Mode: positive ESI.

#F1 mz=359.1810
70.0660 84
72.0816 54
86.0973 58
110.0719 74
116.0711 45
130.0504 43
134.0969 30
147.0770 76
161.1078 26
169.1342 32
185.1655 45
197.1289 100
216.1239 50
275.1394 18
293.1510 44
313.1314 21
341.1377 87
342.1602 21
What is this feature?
Ion formula C16H27N2O7+; adduct and structure open. Another ion of the same compound would help confirm this. Confidence 0.96. Eluted at 5.7 min.
Assigned peaks: 70.0660 = C4H8N+; 72.0816 = C4H10N+; 86.0973 = C5H12N+; 116.0711 = C5H10NO2+; 130.0504 = C5H8NO3+; 134.0969 = C9H12N+; 147.0770 = C5H11N2O3+; 161.1078 = C10H13N2+; 169.1342 = C9H17N2O+; 185.1655 = C10H21N2O+; 197.1289 = C10H17N2O2+; 216.1239 = C10H18NO4+; 275.1394 = C15H19N2O3+ loss of CH8O4; 293.1510 = C15H21N2O4+ loss of CH6O3

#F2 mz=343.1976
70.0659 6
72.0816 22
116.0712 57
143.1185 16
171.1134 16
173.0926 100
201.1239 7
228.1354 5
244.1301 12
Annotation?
Ion C15H27N4O5+, likely [M+H]+ of C15H26N4O5; structure open. Class: Polypeptides. Confidence 0.96. Eluted at 5.7 min.
Assigned peaks: 70.0659 = C4H8N+; 72.0816 = C4H10N+; 116.0712 = C5H10NO2+; 143.1185 = C7H15N2O+; 171.1134 = C8H15N2O2+; 173.0926 = C7H13N2O3+; 201.1239 = C9H17N2O3+; 228.1354 = C10H18N3O3+; 244.1301 = C10H18N3O4+ loss of C5H9NO

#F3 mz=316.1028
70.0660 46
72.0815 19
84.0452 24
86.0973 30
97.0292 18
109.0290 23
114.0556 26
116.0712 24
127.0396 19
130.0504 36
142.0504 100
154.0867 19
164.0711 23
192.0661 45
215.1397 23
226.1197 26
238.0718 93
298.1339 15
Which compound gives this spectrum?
Ion formula C13H18NO8+; adduct and structure open. Confidence 0.98. Eluted at 5.7 min.
Assigned peaks: 70.0660 = C4H8N+; 72.0815 = C4H10N+; 84.0452 = C4H6NO+; 86.0973 = C5H12N+; 97.0292 = C5H5O2+; 109.0290 = C6H5O2+; 114.0556 = C5H8NO2+; 116.0712 = C5H10NO2+; 127.0396 = C6H7O3+; 130.0504 = C5H8NO3+; 142.0504 = C6H8NO3+; 154.0867 = C8H12NO2+; 164.0711 = C9H10NO2+; 192.0661 = C10H10NO3+; 238.0718 = C11H12NO5+ loss of C2H6O3

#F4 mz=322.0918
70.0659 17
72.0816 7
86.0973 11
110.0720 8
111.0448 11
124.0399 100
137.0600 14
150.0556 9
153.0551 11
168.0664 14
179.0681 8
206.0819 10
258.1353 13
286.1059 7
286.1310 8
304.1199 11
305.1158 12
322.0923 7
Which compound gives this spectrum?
Tentative composition C15H16NO7+. Confidence 0.84. Eluted at 5.7 min.
Assigned peaks: 70.0659 = C4H8N+; 72.0816 = C4H10N+; 111.0448 = C6H7O2+; 124.0399 = C6H6NO2+; 137.0600 = C8H9O2+; 150.0556 = C8H8NO2+; 153.0551 = C8H9O3+; 168.0664 = C8H10NO3+; 206.0819 = C11H12NO3+; 322.0923 = C15H16NO7+ (precursor)

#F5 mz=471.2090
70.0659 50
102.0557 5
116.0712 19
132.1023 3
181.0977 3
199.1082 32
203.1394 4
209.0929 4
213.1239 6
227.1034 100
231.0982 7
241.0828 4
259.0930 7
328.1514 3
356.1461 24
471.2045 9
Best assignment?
Ion C20H31N4O9+, likely [M+H]+ of C20H30N4O9; structure open. Class: Polypeptides. Confidence 1.00. Eluted at 5.7 min.
Assigned peaks: 70.0659 = C4H8N+; 102.0557 = C4H8NO2+; 116.0712 = C5H10NO2+; 199.1082 = C9H15N2O3+; 209.0929 = C10H13N2O3+; 213.1239 = C10H17N2O3+; 227.1034 = C10H15N2O4+; 231.0982 = C9H15N2O5+; 259.0930 = C10H15N2O6+; 356.1461 = C15H22N3O7+

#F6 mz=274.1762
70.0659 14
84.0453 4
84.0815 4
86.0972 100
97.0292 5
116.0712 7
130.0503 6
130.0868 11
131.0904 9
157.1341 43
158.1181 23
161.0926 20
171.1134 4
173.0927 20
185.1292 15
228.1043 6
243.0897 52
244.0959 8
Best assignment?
Ion C12H24N3O4+, likely [M+H]+ of C12H23N3O4; structure open. Confidence 0.98. Eluted at 5.7 min.
Assigned peaks: 70.0659 = C4H8N+; 84.0453 = C4H6NO+; 84.0815 = C5H10N+; 86.0972 = C5H12N+; 97.0292 = C5H5O2+; 116.0712 = C5H10NO2+; 130.0503 = C5H8NO3+; 130.0868 = C6H12NO2+; 157.1341 = C8H17N2O+; 158.1181 = C8H16NO2+; 161.0926 = C6H13N2O3+; 173.0927 = C7H13N2O3+; 185.1292 = C9H17N2O2+ loss of C3H7NO2

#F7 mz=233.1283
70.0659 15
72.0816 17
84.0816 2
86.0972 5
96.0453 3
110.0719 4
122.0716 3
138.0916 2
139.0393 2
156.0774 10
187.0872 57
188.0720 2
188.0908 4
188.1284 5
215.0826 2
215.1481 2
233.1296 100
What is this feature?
Ion formula C13H17N2O2+; adduct and structure open. Confidence 0.98. Eluted at 5.7 min.
Assigned peaks: 70.0659 = C4H8N+; 72.0816 = C4H10N+; 86.0972 = C5H12N+; 96.0453 = C5H6NO+; 187.0872 = C11H11N2O+ loss of C2H6O; 233.1296 = C13H17N2O2+ (precursor)

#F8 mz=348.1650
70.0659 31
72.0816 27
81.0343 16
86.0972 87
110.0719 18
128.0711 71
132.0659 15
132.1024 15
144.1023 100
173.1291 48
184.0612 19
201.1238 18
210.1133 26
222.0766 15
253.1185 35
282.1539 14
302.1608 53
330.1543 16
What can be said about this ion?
Ion formula C15H26NO8+; adduct and structure open. Confidence 0.95. Eluted at 5.7 min.
Assigned peaks: 70.0659 = C4H8N+; 72.0816 = C4H10N+; 81.0343 = C5H5O+; 86.0972 = C5H12N+; 128.0711 = C6H10NO2+; 132.0659 = C5H10NO3+; 132.1024 = C6H14NO2+; 144.1023 = C7H14NO2+; 184.0612 = C8H10NO4+; 210.1133 = C11H16NO3+; 302.1608 = C14H24NO6+ loss of CH2O2

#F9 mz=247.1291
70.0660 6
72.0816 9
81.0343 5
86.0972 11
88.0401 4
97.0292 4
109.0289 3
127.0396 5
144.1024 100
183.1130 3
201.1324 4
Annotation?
Ion C10H19N2O5+, likely [M+H]+ of C10H18N2O5; structure open. Class: Carboxylic acids and derivatives. Confidence 1.00. Eluted at 5.8 min.
Assigned peaks: 70.0660 = C4H8N+; 72.0816 = C4H10N+; 81.0343 = C5H5O+; 86.0972 = C5H12N+; 97.0292 = C5H5O2+; 127.0396 = C6H7O3+; 144.1024 = C7H14NO2+

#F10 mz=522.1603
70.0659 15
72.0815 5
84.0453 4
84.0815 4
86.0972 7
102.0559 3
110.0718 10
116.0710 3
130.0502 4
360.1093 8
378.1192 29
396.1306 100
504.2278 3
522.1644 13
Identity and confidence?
Precursor ion composition C24H28NO12+; no structure assigned. Eluted at 5.8 min.
Assigned peaks: 70.0659 = C4H8N+; 72.0815 = C4H10N+; 84.0453 = C4H6NO+; 86.0972 = C5H12N+; 360.1093 = C18H18NO7+; 378.1192 = C18H20NO8+; 396.1306 = C18H22NO9+; 522.1644 = C24H28NO12+ (precursor)

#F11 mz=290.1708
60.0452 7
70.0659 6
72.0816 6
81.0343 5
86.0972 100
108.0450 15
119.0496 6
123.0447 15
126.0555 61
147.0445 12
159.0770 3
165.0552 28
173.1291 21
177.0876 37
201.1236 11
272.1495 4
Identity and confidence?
Ion C12H24N3O5+, likely [M+H]+ of C12H23N3O5; structure open. Confidence 1.00. Eluted at 5.8 min.
Assigned peaks: 60.0452 = C2H6NO+; 70.0659 = C4H8N+; 72.0816 = C4H10N+; 81.0343 = C5H5O+; 86.0972 = C5H12N+; 108.0450 = C6H6NO+; 119.0496 = C8H7O+; 123.0447 = C7H7O2+; 126.0555 = C6H8NO2+; 147.0445 = C9H7O2+; 165.0552 = C9H9O3+; 173.1291 = C8H17N2O2+; 177.0876 = C6H13N2O4+; 201.1236 = C9H17N2O3+ loss of C3H7NO2

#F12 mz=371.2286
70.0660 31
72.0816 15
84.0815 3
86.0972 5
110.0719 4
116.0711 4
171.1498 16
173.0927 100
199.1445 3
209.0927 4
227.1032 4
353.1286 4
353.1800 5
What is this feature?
Ion C17H31N4O5+, likely [M+H]+ of C17H30N4O5; structure open. Confidence 0.99. Eluted at 5.8 min.
Assigned peaks: 70.0660 = C4H8N+; 72.0816 = C4H10N+; 86.0972 = C5H12N+; 171.1498 = C9H19N2O+; 173.0927 = C7H13N2O3+; 227.1032 = C10H15N2O4+

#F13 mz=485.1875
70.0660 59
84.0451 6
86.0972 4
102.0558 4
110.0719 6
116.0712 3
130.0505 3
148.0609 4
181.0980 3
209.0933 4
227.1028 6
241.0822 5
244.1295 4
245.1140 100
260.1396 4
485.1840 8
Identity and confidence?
Ion formula C20H29N4O10+; adduct and structure open. Confidence 0.99. Eluted at 5.8 min.
Assigned peaks: 70.0660 = C4H8N+; 84.0451 = C4H6NO+; 86.0972 = C5H12N+; 102.0558 = C4H8NO2+; 110.0719 = C5H8N3+; 148.0609 = C5H10NO4+; 209.0933 = C10H13N2O3+; 227.1028 = C10H15N2O4+; 241.0822 = C10H13N2O5+; 244.1295 = C10H18N3O4+; 245.1140 = C10H17N2O5+

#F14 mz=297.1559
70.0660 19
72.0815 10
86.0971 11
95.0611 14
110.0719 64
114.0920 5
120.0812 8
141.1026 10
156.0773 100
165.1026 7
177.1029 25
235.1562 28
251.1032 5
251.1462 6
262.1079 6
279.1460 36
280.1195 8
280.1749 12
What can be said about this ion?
No confident match or formula. Eluted at 5.8 min.

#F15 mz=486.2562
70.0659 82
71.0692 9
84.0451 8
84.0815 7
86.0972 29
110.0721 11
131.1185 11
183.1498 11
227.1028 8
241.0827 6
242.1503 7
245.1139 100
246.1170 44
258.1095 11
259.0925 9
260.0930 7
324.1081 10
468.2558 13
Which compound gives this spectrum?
Ion C21H36N5O8+, likely [M+H]+ of C21H35N5O8; structure open. Confidence 0.92. Eluted at 5.8 min.
Assigned peaks: 70.0659 = C4H8N+; 84.0451 = C4H6NO+; 84.0815 = C5H10N+; 86.0972 = C5H12N+; 110.0721 = C5H8N3+; 131.1185 = C6H15N2O+; 183.1498 = C10H19N2O+; 227.1028 = C10H15N2O4+; 241.0827 = C10H13N2O5+; 242.1503 = C11H20N3O3+; 245.1139 = C10H17N2O5+; 258.1095 = C10H16N3O5+; 260.0930 = C14H14NO4+

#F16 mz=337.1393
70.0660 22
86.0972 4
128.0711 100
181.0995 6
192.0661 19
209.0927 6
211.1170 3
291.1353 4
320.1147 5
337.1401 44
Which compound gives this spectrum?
Ion C16H21N2O6+, likely [M+H]+ of C16H20N2O6; structure open. Class: Carboxylic acids and derivatives. Confidence 0.85. Eluted at 5.8 min.
Assigned peaks: 70.0660 = C4H8N+; 86.0972 = C5H12N+; 128.0711 = C6H10NO2+; 192.0661 = C10H10NO3+; 209.0927 = C10H13N2O3+; 320.1147 = C16H18NO6+ loss of NH3; 337.1401 = C16H21N2O6+ (precursor)

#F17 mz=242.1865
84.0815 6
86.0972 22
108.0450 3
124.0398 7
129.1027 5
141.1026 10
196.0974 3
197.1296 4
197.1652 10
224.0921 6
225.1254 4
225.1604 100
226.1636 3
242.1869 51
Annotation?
Tentative composition C12H24N3O2+. Confidence 0.55. Eluted at 5.8 min.
Assigned peaks: 84.0815 = C5H10N+; 86.0972 = C5H12N+; 124.0398 = C6H6NO2+; 129.1027 = C6H13N2O+; 141.1026 = C7H13N2O+; 197.1296 = C10H17N2O2+ loss of C2H7N; 197.1652 = C11H21N2O+ loss of CH3NO; 225.1604 = C12H21N2O2+ loss of NH3; 242.1869 = C12H24N3O2+ (precursor)

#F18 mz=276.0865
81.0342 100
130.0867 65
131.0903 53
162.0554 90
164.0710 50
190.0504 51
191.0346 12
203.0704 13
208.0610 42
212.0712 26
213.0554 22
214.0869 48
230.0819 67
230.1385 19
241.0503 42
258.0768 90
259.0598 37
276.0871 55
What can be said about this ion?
Ion C14H14NO5+, likely [M+H]+ of C14H13NO5; structure open. Confidence 0.97. Eluted at 5.8 min.
Assigned peaks: 81.0342 = C5H5O+; 162.0554 = C9H8NO2+; 164.0710 = C9H10NO2+; 190.0504 = C10H8NO3+ loss of C4H6O2; 191.0346 = C10H7O4+ loss of C4H7NO; 203.0704 = C12H11O3+ loss of C2H3NO2; 208.0610 = C10H10NO4+ loss of C4H4O; 212.0712 = C13H10NO2+ loss of CH2O2 + H2O; 213.0554 = C13H9O3+ loss of CH5NO2; 214.0869 = C13H12NO2+ loss of CH2O3; 230.0819 = C13H12NO3+ loss of CH2O2; 241.0503 = C14H9O4+ loss of H2O + NH3; 258.0768 = C14H12NO4+ loss of H2O; 276.0871 = C14H14NO5+ (precursor)

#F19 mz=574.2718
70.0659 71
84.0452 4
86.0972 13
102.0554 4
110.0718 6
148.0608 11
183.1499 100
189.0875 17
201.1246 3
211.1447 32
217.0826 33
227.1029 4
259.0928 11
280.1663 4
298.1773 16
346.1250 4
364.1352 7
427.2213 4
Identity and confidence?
Ion C24H40N5O11+, likely [M+H]+ of C24H39N5O11; structure open. Class: Polypeptides. Confidence 1.00. Eluted at 5.8 min.
Assigned peaks: 70.0659 = C4H8N+; 84.0452 = C4H6NO+; 86.0972 = C5H12N+; 110.0718 = C5H8N3+; 148.0608 = C5H10NO4+; 183.1499 = C10H19N2O+; 189.0875 = C7H13N2O4+; 211.1447 = C11H19N2O2+; 217.0826 = C8H13N2O5+; 227.1029 = C10H15N2O4+; 259.0928 = C10H15N2O6+; 280.1663 = C14H22N3O3+; 298.1773 = C14H24N3O4+; 346.1250 = C13H20N3O8+

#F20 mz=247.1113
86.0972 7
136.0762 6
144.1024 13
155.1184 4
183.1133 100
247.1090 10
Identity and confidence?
Ion formula C10H19N2O3S+; adduct and structure open. Class: Carboxylic acids and derivatives. Confidence 0.99. Eluted at 5.8 min.
Assigned peaks: 86.0972 = C5H12N+; 136.0762 = C8H10NO+; 144.1024 = C7H14NO2+; 183.1133 = C9H15N2O2+ loss of CH4OS

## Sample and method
Source given for the study: cereal vinegar sediment (food)
Instrument: Q Exactive HF-X
Sample metadata: material: cereal vinegar sediment; method: positive mode, HSS T3, Q Exactive HF-X; extract: 80% methanol
Data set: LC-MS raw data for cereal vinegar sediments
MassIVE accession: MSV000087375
